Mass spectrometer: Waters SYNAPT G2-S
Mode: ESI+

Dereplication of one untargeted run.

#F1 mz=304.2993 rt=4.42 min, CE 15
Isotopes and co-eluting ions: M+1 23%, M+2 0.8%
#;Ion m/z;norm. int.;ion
1;304.2991;0.92;C21H38N+ precursor
2;290.1716;0.02;
3;266.9999;0.03;
4;262.1802;0.04;
5;252.1389;0.03;
6;250.9696;0.03;
7;246.1514;0.03;
8;242.1208;0.02;
9;242.0018;0.03;
10;216.1401;0.02;
11;213.2423;0.19;
12;212.2372;1.00;C14H30N+ loss of C7H8
13;190.0866;0.03;
14;172.0619;0.02;
15;140.0961;0.03;
16;139.9631;0.03;
17;100.0631;0.02;
18;100.0229;0.03;
Annotation: [M]+ of C21H38N: Benzododecinium, CCCCCCCCCCCC[N+](C)(C)Cc1ccccc1, or an isomer much like it.
Possible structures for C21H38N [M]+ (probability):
- Benzododecinium, CCCCCCCCCCCC[N+](C)(C)Cc1ccccc1: 94%
- something else: 6%

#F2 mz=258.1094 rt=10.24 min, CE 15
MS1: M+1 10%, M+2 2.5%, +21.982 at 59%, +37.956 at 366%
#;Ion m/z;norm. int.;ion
1;245.1569;0.06;
2;229.0968;0.13;
3;200.9038;0.06;
4;200.1099;0.08;
5;188.1431;0.06;
6;184.0735;0.48;C5H15NO4P+ loss of C3H6O2
7;179.0899;0.06;
8;169.9735;0.06;
9;168.0687;0.06;
10;166.0670;0.12;
11;166.0603;0.10;
12;162.0514;0.09;
13;158.0783;0.08;
14;154.0863;0.08;C8H12NO2+
15;134.1199;0.08;
16;129.0730;0.10;
17;124.9995;0.76;C2H6O4P+
18;104.1076;1.00;C5H14NO+
Annotation: Composition C8H21NO6P+; not identified further.

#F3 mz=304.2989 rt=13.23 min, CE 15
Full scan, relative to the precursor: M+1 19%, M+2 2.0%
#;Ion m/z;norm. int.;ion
1;304.2998;0.85;C21H38N+ precursor
2;290.1711;0.05;
3;265.9678;0.08;
4;250.9677;0.05;
5;244.1748;0.04;
6;229.1424;0.04;
7;216.1228;0.04;
8;213.2397;0.18;
9;212.2368;1.00;C14H30N+ loss of C7H8
10;205.0109;0.04;
11;198.9141;0.05;
12;198.1124;0.05;
13;190.1241;0.04;
14;185.0366;0.04;
15;158.0935;0.06;
16;158.0827;0.05;
17;144.0816;0.06;
18;112.1114;0.12;C7H14N+
Annotation: Composition C21H38N+; not identified further.

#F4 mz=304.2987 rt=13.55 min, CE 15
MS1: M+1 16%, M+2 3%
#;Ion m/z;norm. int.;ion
1;304.2990;1.00;C21H38N+ precursor
2;262.1772;0.29;
3;249.1361;0.06;
4;244.1730;0.06;
5;216.1001;0.04;
6;213.2440;0.10;
7;213.2386;0.07;
8;212.2365;0.80;C14H30N+ loss of C7H8
9;206.1840;0.05;
10;206.1170;0.08;
11;198.1091;0.05;
12;187.0912;0.07;
13;186.0920;0.06;
14;179.1195;0.09;
15;160.0594;0.06;
16;147.0563;0.07;
17;134.0937;0.06;
18;125.0925;0.04;
Annotation: Composition C21H38N+; not identified further.

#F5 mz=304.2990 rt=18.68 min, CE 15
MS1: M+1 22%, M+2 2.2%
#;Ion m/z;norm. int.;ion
1;304.2986;1.00;C21H38N+ precursor
2;290.1715;0.05;
3;272.1636;0.06;
4;267.0019;0.06;
5;266.9937;0.03;
6;265.0211;0.04;
7;262.1805;0.13;
8;250.9697;0.07;
9;246.1497;0.03;
10;222.9347;0.06;
11;220.0963;0.03;
12;214.1213;0.03;
13;213.2456;0.05;
14;213.2369;0.07;
15;212.2369;0.95;C14H30N+ loss of C7H8
16;206.1189;0.03;
17;178.9615;0.03;
18;146.0593;0.03;
Annotation: [M]+ of C21H38N: Benzododecinium, CCCCCCCCCCCC[N+](C)(C)Cc1ccccc1, or an isomer much like it.
Possible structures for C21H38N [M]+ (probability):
- Benzododecinium, CCCCCCCCCCCC[N+](C)(C)Cc1ccccc1: 92%
- something else: 8%

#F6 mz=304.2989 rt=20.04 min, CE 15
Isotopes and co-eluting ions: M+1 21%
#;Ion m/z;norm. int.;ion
1;304.2996;0.84;C21H38N+ precursor
2;290.1777;0.04;
3;272.1625;0.05;
4;262.1831;0.03;
5;262.1764;0.03;
6;250.9706;0.02;
7;250.9646;0.02;
8;248.9879;0.03;
9;237.1343;0.03;
10;232.1321;0.04;
11;213.2466;0.04;
12;213.2399;0.10;
13;213.2349;0.03;
14;212.2366;1.00;C14H30N+ loss of C7H8
15;206.8139;0.02;
16;121.1017;0.02;
17;120.9482;0.02;
18;102.9188;0.02;
Annotation: [M]+ of C21H38N: Benzododecinium, CCCCCCCCCCCC[N+](C)(C)Cc1ccccc1, or an isomer much like it. Class: Benzene and substituted derivatives.
Possible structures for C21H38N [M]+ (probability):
- Benzododecinium, CCCCCCCCCCCC[N+](C)(C)Cc1ccccc1: 93%
- something else: 7%

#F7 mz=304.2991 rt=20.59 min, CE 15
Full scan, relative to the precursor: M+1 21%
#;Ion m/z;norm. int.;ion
1;304.2997;1.00;C21H38N+ precursor
2;290.1737;0.02;
3;266.9984;0.03;
4;265.0168;0.02;
5;262.1826;0.05;
6;250.9660;0.04;
7;248.9873;0.02;
8;239.7971;0.02;
9;232.1277;0.02;
10;214.2405;0.02;
11;213.2396;0.10;
12;212.2372;0.86;C14H30N+ loss of C7H8
13;201.9453;0.02;
14;200.2305;0.02;
15;150.9171;0.02;
16;134.8896;0.02;
17;125.9280;0.02;
18;105.1330;0.02;
Annotation: [M]+ of C21H38N: Benzododecinium, CCCCCCCCCCCC[N+](C)(C)Cc1ccccc1, or an isomer much like it. Class: Benzene and substituted derivatives.
Possible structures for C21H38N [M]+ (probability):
- Benzododecinium, CCCCCCCCCCCC[N+](C)(C)Cc1ccccc1: 95%
- something else: 5%

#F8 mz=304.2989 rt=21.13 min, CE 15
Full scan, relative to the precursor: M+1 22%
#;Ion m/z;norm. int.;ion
1;304.2982;0.98;C21H38N+ precursor
2;290.1715;0.02;
3;262.1865;0.02;
4;262.1777;0.07;
5;253.0947;0.02;
6;230.1552;0.02;
7;213.2490;0.03;
8;213.2400;0.14;
9;212.2366;1.00;C14H30N+ loss of C7H8
10;195.0920;0.02;
11;187.1523;0.03;
12;186.0755;0.02;
13;178.1214;0.02;
14;168.1085;0.03;
15;152.9456;0.02;
16;152.0694;0.02;
17;152.0613;0.02;
18;150.0910;0.02;
Annotation: [M]+ of C21H38N: Benzododecinium, CCCCCCCCCCCC[N+](C)(C)Cc1ccccc1, or an isomer much like it. Class: Benzene and substituted derivatives.
Possible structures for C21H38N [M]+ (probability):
- Benzododecinium, CCCCCCCCCCCC[N+](C)(C)Cc1ccccc1: 95%
- something else: 5%
